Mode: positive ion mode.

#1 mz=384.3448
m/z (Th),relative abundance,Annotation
55.0571,38,
57.0726,56,
67.0562,19,
69.0717,66,
71.0872,39,
81.0709,42,C6H9+
83.0865,88,C6H11+
85.1022,23,C6H13+
86.0610,17,C4H8NO+
95.0861,52,C7H11+
97.0651,24,C6H9O+
97.1018,83,C7H13+
100.0761,31,C5H10NO+
109.1014,28,C8H13+
111.1168,31,C8H15+
114.0911,31,C6H12NO+
121.1008,23,C9H13+
125.0959,15,C8H13O+
128.1066,27,C7H14NO+
135.1162,28,C10H15+
142.1219,17,C8H16NO+
149.1319,26,C11H17+
156.1376,15,C9H18NO+
163.1474,16,C12H19+
303.3046,46,C22H39+ (CH7NO3 lost)
321.3159,47,C22H41O+ (CH5NO2 lost)
338.3426,100,C22H44NO+ (CH2O2 lost)
339.3461,29,
Result: Likely formula C23H45NO3 ([M+H]+, ion C23H46NO3+). (p = 0.98). tR 10.2 min.

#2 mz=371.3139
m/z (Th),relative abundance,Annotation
55.0568,7,
57.0726,46,
71.0872,44,
83.0503,9,C5H7O+
95.0853,2,
101.0601,86,C5H9O2+
111.0439,42,C6H7O2+
112.0473,4,
129.0539,100,C6H9O3+
147.0639,74,
148.0677,6,
369.2974,5,
Result: Di(2-ethylhexyl) adipate, C22H42O4, [M+H]+, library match (level 2). SMILES CCCCC(CC)COC(=O)CCCCC(=O)OCC(CC)CCCC A positional isomer or stereoisomer could give the same spectrum. Belongs to Lipids and lipid-like molecules / Fatty Acyls. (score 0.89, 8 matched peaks). tR 10.8 min.

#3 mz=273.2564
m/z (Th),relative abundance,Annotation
55.0572,25,
57.0728,19,
67.0562,16,
69.0717,56,
81.0710,92,C6H9+
83.0867,27,C6H11+
93.0707,45,C7H9+
95.0861,100,C7H11+
105.0704,15,C8H9+
107.0857,51,C8H11+
109.1012,65,C8H13+
119.0854,20,C9H11+
121.1009,53,C9H13+
123.1167,44,C9H15+
133.1005,36,C10H13+
135.1164,40,C10H15+
137.1319,17,C10H17+
147.1160,21,C11H15+
149.1317,49,C11H17+
161.1315,27,C12H17+
163.1471,33,C12H19+
175.1470,17,C13H19+ (C7H14 lost)
177.1627,20,C13H21+ (C7H12 lost)
189.1630,21,C14H21+ (C6H12 lost)
191.1787,20,C14H23+ (C6H10 lost)
203.1783,22,C15H23+ (C5H10 lost)
217.1942,25,C16H25+ (C4H8 lost)
273.2572,23,C20H33+ (precursor)
Result: The ion is C20H33+. (p = 1.00). tR 9.6 min.

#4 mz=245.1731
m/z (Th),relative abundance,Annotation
45.0377,6,
57.0727,46,
60.0470,4,
69.0716,3,
71.0870,3,
81.0706,3,
84.9604,11,
87.0450,100,C4H7O2+
88.0478,4,
89.0605,2,
97.9922,3,
115.0388,47,C5H7O3+
130.0069,2,
133.0492,25,C5H9O4+
133.9737,3,
134.0522,2,
138.9909,6,
143.9959,6,
148.0176,4,
151.9848,3,
162.0063,7,
180.0167,7,
184.9679,3,
Result: Likely formula C13H24O4 ([M+H]+, ion C13H25O4+). (p = 0.96). tR 8.7 min.

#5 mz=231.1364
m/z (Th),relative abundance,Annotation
57.0723,6,
91.0549,20,C7H7+
105.0707,3,
117.0696,13,C9H9+
129.0692,7,C10H9+
131.0850,100,C10H11+
143.0836,2,
145.1005,29,C11H13+ (C4H6O2 lost)
157.0639,9,C11H9O+ (C4H10O lost)
161.0582,2,
171.0792,5,C12H11O+ (C3H8O lost)
175.0744,59,C11H11O2+ (C4H8 lost)
189.0898,8,C12H13O2+ (C3H6 lost)
Result: The ion is C15H19O2+. (p = 1.00). tR 11.5 min.

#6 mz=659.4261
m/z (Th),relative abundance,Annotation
67.0563,6,
93.0704,5,C7H9+
95.0860,5,C7H11+
107.0858,8,C8H11+
109.1014,100,C8H13+
110.1047,8,
119.0854,10,C9H11+
121.1008,6,C9H13+
127.1113,7,C8H15O+
133.1007,6,C10H13+
135.0798,9,C9H11O+
145.1005,5,C11H13+
147.0798,14,C10H11O+
149.0954,9,C10H13O+
157.1004,8,C12H13+
159.0798,6,C11H11O+
161.0953,8,C11H13O+
171.1161,6,C13H15+
173.1317,8,C13H17+
185.1318,6,C14H17+
195.1163,5,C15H15+
197.1321,7,C15H17+
199.1474,11,C15H19+
209.1319,6,C16H17+
213.1268,14,C15H17O+
223.1475,6,C17H19+
251.1788,5,C19H23+
263.1790,6,C20H23+
Result: [M+H]+ of Fucoxanthin (C42H58O6); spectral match. CC(=O)OC1CC(C)(C)C(=C=CC(C)=CC=CC(C)=CC=CC=C(C)C=CC=C(C)C(=O)CC23OC2(C)CC(O)CC3(C)C)C(C)(O)C1 A positional isomer or stereoisomer could give the same spectrum. Compound class: Lipids and lipid-like molecules / Prenol lipids. tR 9.9 min.

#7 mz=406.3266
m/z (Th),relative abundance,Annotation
89.0603,2,
133.0859,2,
149.0222,3,
195.1217,2,
263.1123,2,
279.1072,2,
315.1816,2,
360.3250,100,C22H43NNaO+ (CH2O2 lost)
361.3280,29,
362.3318,4,
406.3319,25,C23H45NNaO3+ (precursor)
Result: The ion is C23H45NNaO3+. Another ion of the same compound would help confirm this. (p = 0.97). tR 10.2 min.

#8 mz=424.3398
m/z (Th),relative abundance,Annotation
55.0572,13,
67.0565,9,
69.0718,35,
81.0712,100,C6H9+
83.0863,21,C6H11+
89.0592,9,
93.0706,24,C7H9+
95.0865,67,C7H11+
97.1012,12,C7H13+
105.0700,10,C8H9+
107.0857,39,C8H11+
109.1012,48,C8H13+
117.0544,32,C5H9O3+
119.0856,11,C9H11+
121.1007,53,C9H13+
123.1168,47,C9H15+
135.1168,25,C10H15+
137.1319,17,C10H17+
147.1164,9,C11H15+
149.1320,44,C11H17+
161.1313,20,C12H17+
163.1469,19,C12H19+
175.1468,14,
177.1628,14,C13H21+
203.1781,10,C15H23+
217.1952,10,C16H25+
313.2039,20,
331.2163,34,
Result: Likely formula C25H42O4 ([M+NH4]+, ion C25H46NO4+). (p = 0.95). tR 10.1 min.

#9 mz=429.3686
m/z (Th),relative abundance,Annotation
55.0569,6,
57.0727,18,
71.0872,16,
81.0707,7,C6H9+
83.0858,8,C6H11+
85.1011,9,C6H13+
95.0865,16,C7H11+
97.1017,5,C7H13+
101.0605,23,C5H9O2+
111.0443,11,C6H7O2+
123.1166,7,C9H15+
129.0544,15,
135.0798,6,C9H11O+
147.0647,5,
149.0957,9,C10H13O+
163.1114,15,C11H15O+
165.0898,100,C10H13O2+
166.0930,12,
173.1308,6,
175.1122,8,C12H15O+
177.0900,13,C11H13O2+
191.1050,17,
205.1205,19,
215.1420,5,C15H19O+
219.1378,11,C14H19O2+
233.1526,9,C15H21O2+
247.1668,6,
427.3030,8,
Result: The ion is C29H49O2+. Class: Prenol lipids. (p = 0.99). tR 11.2 min.
Chance of each structure: Cc1c(C)c2c(c(C)c1O)C=CC(C)(CCCC(C)CCCC(C)CCCC(C)C)O2 as [M+H]+: 12%; Tocopherylquinone, CC1=C(C)C(=O)C(CCC(C)(O)CCCC(C)CCCC(C)CCCC(C)C)=C(C)C1=O as [M+H-H2O]+: 9%; Cc1c(C)c2c(c(C)c1O)CCC(C)(CCCC(C)CCCC(C)CCCC(C)(C)O)O2 as [M+H-H2O]+: 4%; 13-hydroxy-alpha-tocopherol, Cc1c(C)c2c(c(C)c1O)CCC(C)(CCCC(C)CCCC(C)CCCC(C)CO)O2 as [M+H-H2O]+: 3%; not listed: 72%

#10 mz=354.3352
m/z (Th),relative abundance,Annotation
45.0378,23,
55.0572,43,
57.0728,97,
67.0565,18,
69.0715,68,
71.0872,64,
81.0712,53,C6H9+
83.0867,100,C6H11+
85.1022,36,C6H13+
89.0603,21,
95.0863,74,C7H11+
97.1020,80,C7H13+
100.0765,29,C5H10NO+
107.0702,32,
109.1010,33,C8H13+
111.1174,41,C8H15+
114.0914,29,C6H12NO+
121.1011,31,C9H13+
123.1168,23,C9H15+
128.1063,22,C7H14NO+
135.1161,39,C10H15+
139.1124,19,C9H15O+
149.1320,26,C11H17+
163.1469,21,
177.1633,16,C13H21+
303.3046,24,
321.3148,18,
338.3421,32,
Result: The ion is C22H44NO2+. (p = 0.98). tR 9.9 min.

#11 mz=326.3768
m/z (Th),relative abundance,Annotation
57.0727,2,
71.0871,1,
85.1020,1,C6H13+
98.9848,6,
184.2051,1,C12H26N+
186.2208,11,C12H28N+
187.2242,1,
304.1866,1,
326.3786,100,C22H48N+ (precursor)
Result: Didecyl-dimethylammonium, CCCCCCCCCC[N+](C)(C)CCCCCCCCCC or a close isomer (C22H48N, [M]+). Class: Organonitrogen compounds. (p = 0.96). tR 8.9 min.
Chance of each structure for C22H48N [M]+: Didecyl-dimethylammonium, CCCCCCCCCC[N+](C)(C)CCCCCCCCCC: 96%; not listed: 4%

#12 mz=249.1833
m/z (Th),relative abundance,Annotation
45.0375,9,
57.0727,9,
71.0870,4,
79.0551,3,
84.9604,3,
85.1018,2,
103.0547,2,
117.0696,9,C9H9+
118.0774,15,
133.0645,11,C9H9O+
138.9912,2,
145.1003,7,C11H13+
150.0668,49,
151.0702,6,
160.1239,19,
161.0952,100,C11H13O+ (C5H12O lost)
162.0988,15,
166.9572,3,
174.9841,2,
184.9685,16,
186.9644,3,
209.1522,3,
Result: Likely formula C16H24O2 ([M+H]+, ion C16H25O2+). (p = 0.94). tR 8.6 min.

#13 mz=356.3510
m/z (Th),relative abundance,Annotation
55.0573,48,
57.0726,71,
67.0562,17,
69.0717,74,
71.0872,55,
81.0711,55,C6H9+
83.0864,100,C6H11+
85.1021,27,C6H13+
93.0702,18,C7H9+
95.0862,60,C7H11+
97.1018,78,C7H13+
100.0758,30,C5H10NO+
107.0855,20,C8H11+
109.1012,34,C8H13+
111.1168,38,C8H15+
114.0910,39,C6H12NO+
121.1008,34,C9H13+
123.1164,18,C9H15+
125.0959,21,C8H13O+
128.1069,28,C7H14NO+
135.1163,36,C10H15+
139.1110,15,C9H15O+
142.1219,22,C8H16NO+
149.1315,33,C11H17+
163.1470,14,C12H19+
303.3047,30,C22H39+ (2 H2O + NH3 lost)
321.3156,25,C22H41O+ (H2O + NH3 lost)
338.3419,46,C22H44NO+ (H2O lost)
Result: Likely formula C22H45NO2 ([M+H]+, ion C22H46NO2+). Class: Fatty Acyls. (p = 0.91). tR 9.6 min.

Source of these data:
Organism or sample type: Taonia atomaria
Mass spectrometer: LCMS-qTOF
Preparation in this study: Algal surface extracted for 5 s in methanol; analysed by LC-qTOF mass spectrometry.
Sample metadata: extract: methanol, 5 s surface dip; material: algal surface extract
Dataset: Taonia atomaria EMPREINTES project
